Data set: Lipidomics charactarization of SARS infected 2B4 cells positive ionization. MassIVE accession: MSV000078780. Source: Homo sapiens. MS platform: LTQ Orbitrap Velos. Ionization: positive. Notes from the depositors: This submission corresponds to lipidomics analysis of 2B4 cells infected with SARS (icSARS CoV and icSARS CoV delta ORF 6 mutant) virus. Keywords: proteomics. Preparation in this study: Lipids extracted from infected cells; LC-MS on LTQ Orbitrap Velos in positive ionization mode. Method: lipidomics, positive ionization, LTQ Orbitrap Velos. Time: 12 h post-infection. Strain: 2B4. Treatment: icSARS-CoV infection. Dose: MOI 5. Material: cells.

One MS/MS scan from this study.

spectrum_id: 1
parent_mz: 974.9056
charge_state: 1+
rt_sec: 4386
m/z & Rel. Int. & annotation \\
675.6260 & 100 & C44H83O4+ \\
95.0851 & 66 & C7H11+ \\
577.5147 & 48 & C37H69O4+ \\
109.1007 & 45 & C8H13+ \\
591.5253 & 34 &  \\
701.6322 & 26 &  \\
123.1165 & 25 & C9H15+ \\
349.3490 & 23 &  \\
97.1009 & 22 & C7H13+ \\
265.2492 & 21 &  \\
111.1164 & 19 & C8H15+ \\
589.5165 & 18 & C38H69O4+ \\
184.2100 & 17 &  \\
355.6892 & 16 &  \\
298.8516 & 16 &  \\
362.1322 & 16 &  \\
772.6865 & 15 &  \\
255.8391 & 15 &  \\
149.1305 & 15 &  \\
722.9536 & 15 &  \\
913.6579 & 14 &  \\
217.0488 & 14 &  \\
399.2922 & 14 &  \\
198.7981 & 14 &  \\
314.7765 & 14 &  \\
151.1486 & 14 &  \\
270.7819 & 13 &  \\
327.8029 & 13 &  \\
Result: Ion formula probably C62H120NO6+.
